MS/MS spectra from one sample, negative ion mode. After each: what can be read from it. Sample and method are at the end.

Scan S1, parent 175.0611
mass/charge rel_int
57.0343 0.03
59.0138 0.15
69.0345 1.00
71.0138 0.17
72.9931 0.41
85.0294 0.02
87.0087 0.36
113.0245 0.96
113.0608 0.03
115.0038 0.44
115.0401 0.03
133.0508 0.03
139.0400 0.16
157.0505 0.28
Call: C7H11O5-; most likely C7H12O5 as [M-H]-. No structure assigned. (p = 0.98). CE 27.5.
Peaks:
- 59.0138 C2H3O2-
- 69.0345 C4H5O-
- 71.0138 C3H3O2-
- 72.9931 C2HO3-
- 87.0087 C3H3O3-
- 113.0245 C5H5O3-
- 115.0038 C4H3O4-
- 139.0400 C7H7O3-
- 157.0505 C7H9O4-
Structure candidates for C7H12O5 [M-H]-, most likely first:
- 0.24 4,6-dihydroxy-2-oxoheptanoic acid, CC(O)CC(O)CC(=O)C(=O)O
- 0.04 3,5-dihydroxy-7-oxoheptanoic acid, O=CCC(O)CC(O)CC(=O)O
- 0.72 other

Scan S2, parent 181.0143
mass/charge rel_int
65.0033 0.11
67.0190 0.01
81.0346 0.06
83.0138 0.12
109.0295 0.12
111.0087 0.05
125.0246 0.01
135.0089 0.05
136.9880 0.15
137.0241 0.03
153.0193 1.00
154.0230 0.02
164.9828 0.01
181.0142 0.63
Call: Composition C8H5O5-; not identified further. (p = 1.00). CE 27.5.
Peaks:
- 65.0033 C4HO-
- 81.0346 C5H5O-
- 83.0138 C4H3O2-
- 109.0295 C6H5O2-
- 111.0087 C5H3O3-
- 153.0193 C7H5O4-
- 181.0142 precursor

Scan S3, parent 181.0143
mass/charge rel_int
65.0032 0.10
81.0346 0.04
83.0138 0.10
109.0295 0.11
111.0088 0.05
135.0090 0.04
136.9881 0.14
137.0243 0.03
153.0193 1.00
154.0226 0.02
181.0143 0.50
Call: Composition C8H5O5-; not identified further. (p = 1.00). CE 27.5.
Peaks:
- 65.0032 C4HO-
- 81.0346 C5H5O-
- 83.0138 C4H3O2-
- 109.0295 C6H5O2-
- 111.0088 C5H3O3-
- 153.0193 C7H5O4-
- 181.0143 precursor

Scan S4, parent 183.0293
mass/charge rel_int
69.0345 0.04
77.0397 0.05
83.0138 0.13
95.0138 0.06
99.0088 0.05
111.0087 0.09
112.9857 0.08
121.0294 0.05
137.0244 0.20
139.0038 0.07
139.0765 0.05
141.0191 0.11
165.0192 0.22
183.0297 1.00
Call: Composition C8H7O5-; not identified further. (p = 0.98). CE 27.5.
Peaks:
- 69.0345 C4H5O-
- 77.0397 C6H5-
- 83.0138 C4H3O2-
- 95.0138 C5H3O2-
- 99.0088 C4H3O3-
- 111.0087 C5H3O3-
- 121.0294 C7H5O2-
- 137.0244 C7H5O3-
- 141.0191 C6H5O4-
- 165.0192 C8H5O4-
- 183.0297 precursor

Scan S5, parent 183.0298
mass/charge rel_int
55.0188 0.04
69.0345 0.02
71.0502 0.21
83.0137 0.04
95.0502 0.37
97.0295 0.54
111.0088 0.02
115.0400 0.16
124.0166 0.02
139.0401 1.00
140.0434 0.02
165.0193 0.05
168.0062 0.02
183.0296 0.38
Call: Composition C8H7O5-; not identified further. Class: Benzene and substituted derivatives. (p = 1.00). CE 27.5.
Peaks:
- 83.0137 C4H3O2-
- 95.0502 C6H7O-
- 97.0295 C5H5O2-
- 139.0401 C7H7O3-
- 165.0193 C8H5O4-
- 183.0296 precursor

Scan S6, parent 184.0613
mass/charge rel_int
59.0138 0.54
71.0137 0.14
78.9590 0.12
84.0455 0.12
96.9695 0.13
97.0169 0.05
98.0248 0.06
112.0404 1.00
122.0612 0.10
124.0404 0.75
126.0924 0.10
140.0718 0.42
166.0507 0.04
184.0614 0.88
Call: Composition C8H10NO4-; not identified further. (p = 1.00). CE 27.5.
Peaks:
- 59.0138 C2H3O2-
- 71.0137 C3H3O2-
- 84.0455 C4H6NO-
- 98.0248 C4H4NO2-
- 112.0404 C5H6NO2-
- 122.0612 C7H8NO-
- 124.0404 C6H6NO2-
- 140.0718 C7H10NO2-
- 184.0614 precursor

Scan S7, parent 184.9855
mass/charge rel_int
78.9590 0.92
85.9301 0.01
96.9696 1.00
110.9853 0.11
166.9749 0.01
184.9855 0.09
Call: C3H6O7P-; most likely C3H7O7P as [M-H]-. No structure assigned. (p = 0.95). CE 27.5.
Peaks:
- 78.9590 O3P-
- 96.9696 H2O4P-
- 110.9853 CH4O4P-
- 184.9855 precursor
Structure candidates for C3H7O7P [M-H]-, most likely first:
- 0.33 2-phosphoglyceric acid, O=C(O)C(CO)OP(=O)(O)O
- 0.30 3-phosphoglyceric acid, O=C(O)C(O)COP(=O)(O)O
- 0.04 phosphono 2,3-dihydroxypropanoate, O=C(OP(=O)(O)O)C(O)CO
- 0.33 other

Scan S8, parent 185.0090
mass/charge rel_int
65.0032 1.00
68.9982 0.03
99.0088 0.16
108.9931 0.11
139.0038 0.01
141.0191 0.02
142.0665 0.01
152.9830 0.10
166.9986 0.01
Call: C7H5O6-; most likely C7H6O6 as [M-H]-. No structure assigned. Class: Benzene and substituted derivatives. (p = 1.00). CE 27.5.
Peaks:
- 65.0032 C4HO-
- 99.0088 C4H3O3-
Structure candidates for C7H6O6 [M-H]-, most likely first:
- 0.19 COC(=O)c1c(O)cc(=O)oc1O (in silico)
- 0.10 5-methoxycarbonyl-1,2-dioxine-4-carboxylic acid, COC(=O)C1=COOC=C1C(=O)O
- 0.03 3-methoxycarbonyl-1,4-dioxine-2-carboxylic acid, COC(=O)C1=C(C(=O)O)OC=CO1
- 0.68 other

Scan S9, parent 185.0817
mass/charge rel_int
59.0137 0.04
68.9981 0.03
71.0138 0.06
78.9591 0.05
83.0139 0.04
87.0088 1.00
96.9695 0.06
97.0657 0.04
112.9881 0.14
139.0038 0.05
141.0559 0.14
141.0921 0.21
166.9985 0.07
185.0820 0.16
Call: C9H13O4-; most likely C9H14O4 as [M-H]-. No structure assigned. (p = 0.93). CE 27.5.
Peaks:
- 59.0137 C2H3O2-
- 71.0138 C3H3O2-
- 83.0139 C4H3O2-
- 87.0088 C3H3O3-
- 97.0657 C6H9O-
- 112.9881 C4HO4-
- 141.0559 C7H9O3-
- 141.0921 C8H13O2-
- 185.0820 precursor

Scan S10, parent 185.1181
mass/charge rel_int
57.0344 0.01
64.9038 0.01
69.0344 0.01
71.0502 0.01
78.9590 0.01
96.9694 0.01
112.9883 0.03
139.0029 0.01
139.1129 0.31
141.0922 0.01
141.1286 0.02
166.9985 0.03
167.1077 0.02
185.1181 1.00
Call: Composition C10H17O3-; not identified further. (p = 1.00). CE 27.5.
Peaks:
- 69.0344 C4H5O-
- 139.1129 C9H15O-
- 141.1286 C9H17O-
- 167.1077 C10H15O2-
- 185.1181 precursor

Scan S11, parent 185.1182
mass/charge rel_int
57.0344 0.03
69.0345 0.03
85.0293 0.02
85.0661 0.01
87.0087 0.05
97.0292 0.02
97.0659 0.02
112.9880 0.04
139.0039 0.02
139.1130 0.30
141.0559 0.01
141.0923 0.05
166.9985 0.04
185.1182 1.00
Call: Composition C10H17O3-; not identified further. (p = 1.00). CE 27.5.
Peaks:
- 57.0344 C3H5O-
- 69.0345 C4H5O-
- 85.0293 C4H5O2-
- 85.0661 C5H9O-
- 87.0087 C3H3O3-
- 97.0292 C5H5O2-
- 97.0659 C6H9O-
- 139.1130 C9H15O-
- 141.0559 C7H9O3-
- 141.0923 C8H13O2-
- 185.1182 precursor

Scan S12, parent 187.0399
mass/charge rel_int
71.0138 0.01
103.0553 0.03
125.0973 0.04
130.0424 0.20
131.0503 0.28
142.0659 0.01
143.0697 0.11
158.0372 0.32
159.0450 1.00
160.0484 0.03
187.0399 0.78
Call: C11H7O3-; most likely C11H8O3 as [M-H]-. No structure assigned. (p = 0.99). CE 27.5.
Peaks:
- 130.0424 C9H6O-•
- 131.0503 C9H7O-
- 158.0372 C10H6O2-•
- 159.0450 C10H7O2-
- 187.0399 precursor

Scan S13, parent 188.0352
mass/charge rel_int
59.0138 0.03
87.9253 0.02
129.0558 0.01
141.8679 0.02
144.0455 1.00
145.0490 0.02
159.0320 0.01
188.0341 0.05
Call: C10H6NO3-; most likely C10H7NO3 as [M-H]-. No structure assigned. (p = 0.99). CE 27.5.
Peaks:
- 144.0455 C9H6NO-
- 188.0341 precursor
Structure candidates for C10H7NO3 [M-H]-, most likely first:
- 0.36 Kynurenic acid, O=C(O)c1cc(=O)c2ccccc2[nH]1
- 0.04 4-oxo-1H-quinoline-3-carboxylic acid, O=C(O)c1cnc2ccccc2c1O
- 0.60 other

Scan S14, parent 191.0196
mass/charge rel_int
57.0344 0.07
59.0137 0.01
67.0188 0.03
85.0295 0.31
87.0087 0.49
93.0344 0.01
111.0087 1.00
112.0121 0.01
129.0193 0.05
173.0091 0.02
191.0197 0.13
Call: C6H8O7, seen as [M-H]-. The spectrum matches Citric acid, OC(=O)CC(O)(CC(=O)O)C(=O)O (MSI level 2). Class: Organic acids and derivatives / Carboxylic acids and derivatives. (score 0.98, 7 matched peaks). CE 27.5.
Peaks:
- 57.0344 C3H5O-
- 85.0295 C4H5O2-
- 87.0087 C3H3O3-
- 111.0087 C5H3O3-
- 129.0193 C5H5O4-
- 173.0091 C6H5O6-
- 191.0197 precursor

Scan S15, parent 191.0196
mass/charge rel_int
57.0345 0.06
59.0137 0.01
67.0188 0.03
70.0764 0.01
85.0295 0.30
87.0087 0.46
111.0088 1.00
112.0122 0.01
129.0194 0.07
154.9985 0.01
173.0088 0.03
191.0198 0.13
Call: Level 2: Citric acid | C6H8O7 | [M-H]- | O=C(O)CC(O)(CC(=O)O)C(=O)O. Class: Organic acids and derivatives / Carboxylic acids and derivatives. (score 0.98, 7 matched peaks). CE 27.5.
Peaks:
- 57.0345 C3H5O-
- 85.0295 C4H5O2-
- 87.0087 C3H3O3-
- 111.0088 C5H3O3-
- 129.0194 C5H5O4-
- 173.0088 C6H5O6-
- 191.0198 precursor

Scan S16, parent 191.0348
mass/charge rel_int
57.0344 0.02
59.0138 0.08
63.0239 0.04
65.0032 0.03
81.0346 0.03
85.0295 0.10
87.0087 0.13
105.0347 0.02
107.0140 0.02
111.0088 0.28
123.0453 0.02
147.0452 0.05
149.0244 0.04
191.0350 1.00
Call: C10H7O4-; most likely C10H8O4 as [M-H]-. No structure assigned. (p = 0.99). CE 27.5.
Peaks:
- 59.0138 C2H3O2-
- 63.0239 C5H3-
- 65.0032 C4HO-
- 87.0087 C3H3O3-
- 105.0347 C7H5O-
- 111.0088 C5H3O3-
- 147.0452 C9H7O2-
- 149.0244 C8H5O3-
- 191.0350 precursor
Structure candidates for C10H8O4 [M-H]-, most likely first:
- 0.13 Noreugenin, Cc1cc(=O)c2c(O)cc(O)cc2o1
- 0.08 5,7-dihydroxy-4-methylcoumarin, Cc1cc(=O)oc2cc(O)cc(O)c12
- 0.04 1H-2-benzopyran-1-one, 6,8-dihydroxy-3-methyl-, Cc1cc2cc(O)cc(O)c2c(=O)o1
- 0.04 5,7-dihydroxy-4-methylisochromen-1-one, Cc1coc(=O)c2cc(O)cc(O)c12
- 0.03 5,7-Dihydroxy-3-methylchromone, Cc1coc2cc(O)cc(O)c2c1=O
- 0.68 other

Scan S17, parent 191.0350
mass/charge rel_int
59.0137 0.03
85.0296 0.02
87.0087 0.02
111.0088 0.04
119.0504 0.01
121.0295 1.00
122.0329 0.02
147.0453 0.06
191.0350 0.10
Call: C10H7O4-; most likely C10H8O4 as [M-H]-. No structure assigned. (p = 0.96). CE 27.5.
Peaks:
- 111.0088 C5H3O3-
- 121.0295 C7H5O2-
- 147.0453 C9H7O2-
- 191.0350 precursor

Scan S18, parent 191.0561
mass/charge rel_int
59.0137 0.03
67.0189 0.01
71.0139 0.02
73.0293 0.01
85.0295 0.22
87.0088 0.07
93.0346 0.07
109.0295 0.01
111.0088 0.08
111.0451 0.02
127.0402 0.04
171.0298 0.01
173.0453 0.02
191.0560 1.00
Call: [M-H]-, C7H12O6, O=C(O)C1(O)CC(O)C(O)C(O)C1, Quinic acid [level 2]. Compound class: Organooxygen compounds. CE 27.5.
Peaks:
- 59.0137 C2H3O2- acetate or sugar cross-ring ion
- 67.0189 C4H3O-
- 71.0139 C3H3O2-
- 73.0293 C3H5O2-
- 85.0295 C4H5O2-
- 87.0088 C3H3O3-
- 93.0346 C6H5O-
- 109.0295 C6H5O2-
- 111.0451 C6H7O2-
- 127.0402 C6H7O3-
- 173.0453 C7H9O5-
- 191.0560 precursor

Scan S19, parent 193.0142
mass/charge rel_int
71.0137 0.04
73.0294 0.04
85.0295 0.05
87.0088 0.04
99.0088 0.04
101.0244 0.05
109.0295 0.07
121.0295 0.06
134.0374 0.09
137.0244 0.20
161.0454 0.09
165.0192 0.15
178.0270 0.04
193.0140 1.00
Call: Composition C9H5O5-; not identified further. (p = 1.00). CE 27.5.
Peaks:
- 109.0295 C6H5O2-
- 121.0295 C7H5O2-
- 137.0244 C7H5O3-
- 165.0192 C8H5O4-
- 193.0140 precursor

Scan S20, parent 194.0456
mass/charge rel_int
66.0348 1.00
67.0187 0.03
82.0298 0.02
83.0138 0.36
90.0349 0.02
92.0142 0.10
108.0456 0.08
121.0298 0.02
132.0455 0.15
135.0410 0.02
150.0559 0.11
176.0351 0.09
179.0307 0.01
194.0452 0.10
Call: C9H8NO4-; most likely C9H9NO4 as [M-H]-. No structure assigned. (p = 0.99). CE 27.5.
Peaks:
- 66.0348 C4H4N-
- 83.0138 C4H3O2-
- 108.0456 C6H6NO-
- 132.0455 C8H6NO-
- 150.0559 C8H8NO2-
- 176.0351 C9H6NO3-
- 194.0452 precursor
Structure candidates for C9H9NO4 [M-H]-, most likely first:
- 0.30 4-acetamidosalicylic acid, CC(=O)Nc1ccc(C(=O)O)c(O)c1
- 0.04 3-hydroxy-3-(2,4,6-trihydroxyphenyl)propanenitrile, N#CCC(O)c1c(O)cc(O)cc1O
- 0.66 other

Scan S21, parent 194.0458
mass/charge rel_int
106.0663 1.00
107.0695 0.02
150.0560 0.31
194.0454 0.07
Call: C9H8NO4-; most likely C9H9NO4 as [M-H]-. No structure assigned. (p = 0.96). CE 27.5.
Peaks:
- 106.0663 C7H8N-
- 150.0560 C8H8NO2-
- 194.0454 precursor

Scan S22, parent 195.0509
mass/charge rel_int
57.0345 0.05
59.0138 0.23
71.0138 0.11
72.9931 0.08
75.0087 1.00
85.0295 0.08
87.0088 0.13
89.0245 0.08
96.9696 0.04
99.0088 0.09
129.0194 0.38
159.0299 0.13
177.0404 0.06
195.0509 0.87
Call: Formula C6H12O7, ion [M-H]-. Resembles Gluconic acid (C(=O)(O)C(O)C(O)C(O)C(O)CO) but not peak for peak; possibly an isomer. Belongs to Organooxygen compounds. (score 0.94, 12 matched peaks). CE 27.5.
Peaks:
- 57.0345 C3H5O-
- 59.0138 C2H3O2-
- 71.0138 C3H3O2-
- 72.9931 C2HO3-
- 75.0087 C2H3O3-
- 85.0295 C4H5O2-
- 87.0088 C3H3O3-
- 89.0245 C3H5O3-
- 99.0088 C4H3O3-
- 129.0194 C5H5O4-
- 159.0299 C6H7O5-
- 177.0404 C6H9O6-
- 195.0509 precursor

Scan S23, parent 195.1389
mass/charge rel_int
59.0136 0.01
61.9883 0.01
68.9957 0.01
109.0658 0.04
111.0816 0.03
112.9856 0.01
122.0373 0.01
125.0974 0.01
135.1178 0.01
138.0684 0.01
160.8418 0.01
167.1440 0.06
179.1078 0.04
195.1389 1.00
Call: Composition C12H19O2-; not identified further. (p = 0.99). CE 27.5.
Peaks:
- 59.0136 C2H3O2-
- 109.0658 C7H9O-
- 111.0816 C7H11O-
- 125.0974 C8H13O-
- 135.1178 C10H15-
- 138.0684 C8H10O2-•
- 167.1440 C11H19O-
- 179.1078 C11H15O2-
- 195.1389 precursor

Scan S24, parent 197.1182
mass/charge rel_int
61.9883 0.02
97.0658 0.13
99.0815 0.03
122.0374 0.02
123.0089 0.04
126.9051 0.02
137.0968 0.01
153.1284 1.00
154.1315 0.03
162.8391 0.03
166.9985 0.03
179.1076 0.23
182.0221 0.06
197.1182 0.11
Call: Composition C11H17O3-; not identified further. (p = 1.00). CE 27.5.
Peaks:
- 97.0658 C6H9O-
- 153.1284 C10H17O-
- 179.1076 C11H15O2-
- 197.1182 precursor

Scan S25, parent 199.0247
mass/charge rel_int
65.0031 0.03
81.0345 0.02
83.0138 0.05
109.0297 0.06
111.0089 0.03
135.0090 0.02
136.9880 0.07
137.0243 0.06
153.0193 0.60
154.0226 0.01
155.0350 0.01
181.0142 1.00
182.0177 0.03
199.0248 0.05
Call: Composition C8H7O6-; not identified further. (p = 1.00). CE 27.5.
Peaks:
- 83.0138 C4H3O2-
- 109.0297 C6H5O2-
- 137.0243 C7H5O3-
- 153.0193 C7H5O4-
- 181.0142 C8H5O5-
- 199.0248 precursor

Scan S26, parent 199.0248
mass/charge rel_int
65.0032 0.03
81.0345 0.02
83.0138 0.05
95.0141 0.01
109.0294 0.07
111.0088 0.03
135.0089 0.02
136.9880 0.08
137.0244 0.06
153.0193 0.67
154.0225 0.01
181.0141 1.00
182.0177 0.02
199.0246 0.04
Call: Composition C8H7O6-; not identified further. (p = 1.00). CE 27.5.
Peaks:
- 83.0138 C4H3O2-
- 109.0294 C6H5O2-
- 137.0244 C7H5O3-
- 153.0193 C7H5O4-
- 181.0141 C8H5O5-
- 199.0246 precursor

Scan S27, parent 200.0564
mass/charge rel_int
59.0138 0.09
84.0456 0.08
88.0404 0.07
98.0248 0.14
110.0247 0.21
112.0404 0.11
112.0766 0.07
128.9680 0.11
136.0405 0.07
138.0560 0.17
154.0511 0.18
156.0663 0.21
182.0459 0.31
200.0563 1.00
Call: Composition C8H10NO5-; not identified further. (p = 0.99). CE 27.5.
Peaks:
- 59.0138 C2H3O2-
- 84.0456 C4H6NO-
- 88.0404 C3H6NO2-
- 98.0248 C4H4NO2-
- 110.0247 C5H4NO2-
- 112.0404 C5H6NO2-
- 112.0766 C6H10NO-
- 136.0405 C7H6NO2-
- 138.0560 C7H8NO2-
- 154.0511 C7H8NO3-
- 156.0663 C7H10NO3-
- 182.0459 C8H8NO4-
- 200.0563 precursor

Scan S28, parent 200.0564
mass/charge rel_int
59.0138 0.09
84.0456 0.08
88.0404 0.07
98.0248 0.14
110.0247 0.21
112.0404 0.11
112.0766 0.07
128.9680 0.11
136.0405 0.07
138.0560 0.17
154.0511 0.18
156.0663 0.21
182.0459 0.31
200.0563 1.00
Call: Composition C8H10NO5-; not identified further. (p = 0.99). CE 27.5.
Peaks:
- 59.0138 C2H3O2-
- 84.0456 C4H6NO-
- 88.0404 C3H6NO2-
- 98.0248 C4H4NO2-
- 110.0247 C5H4NO2-
- 112.0404 C5H6NO2-
- 112.0766 C6H10NO-
- 136.0405 C7H6NO2-
- 138.0560 C7H8NO2-
- 154.0511 C7H8NO3-
- 156.0663 C7H10NO3-
- 182.0459 C8H8NO4-
- 200.0563 precursor

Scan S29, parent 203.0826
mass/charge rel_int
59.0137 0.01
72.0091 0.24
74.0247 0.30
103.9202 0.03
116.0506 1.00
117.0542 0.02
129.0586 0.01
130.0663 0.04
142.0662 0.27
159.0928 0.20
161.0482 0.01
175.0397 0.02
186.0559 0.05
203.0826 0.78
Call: [M-H]- of Tryptophan (C11H12N2O2); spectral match. C(=O)(O)C(N)Cc1c[nH]c2ccccc12. (Organoheterocyclic compounds > Indoles and derivatives). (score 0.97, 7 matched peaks). CE 27.5.
Peaks:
- 72.0091 C2H2NO2-
- 74.0247 C2H4NO2- glycinate
- 116.0506 C8H6N- (piece *c1c[nH]c2ccccc12)
- 130.0663 C9H8N- (piece *Cc1c[nH]c2ccccc12)
- 142.0662 C10H8N-
- 159.0928 C10H11N2-
- 186.0559 C11H8NO2-
- 203.0826 precursor

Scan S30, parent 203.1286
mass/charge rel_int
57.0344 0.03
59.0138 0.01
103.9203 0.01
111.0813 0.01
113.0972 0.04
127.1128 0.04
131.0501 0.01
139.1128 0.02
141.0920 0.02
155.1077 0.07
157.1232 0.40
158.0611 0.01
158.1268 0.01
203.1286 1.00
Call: Composition C10H19O4-; not identified further. (p = 1.00). CE 27.5.
Peaks:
- 57.0344 C3H5O-
- 113.0972 C7H13O-
- 127.1128 C8H15O-
- 139.1128 C9H15O-
- 141.0920 C8H13O2-
- 155.1077 C9H15O2-
- 157.1232 C9H17O2-
- 203.1286 precursor

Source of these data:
Source given for the study: Pleuropterus multiflorus
Acquired on: Q Exactive
Project: Reference metabolome of Pleuropterus multiflorus, several tissues, redundant spectra removed
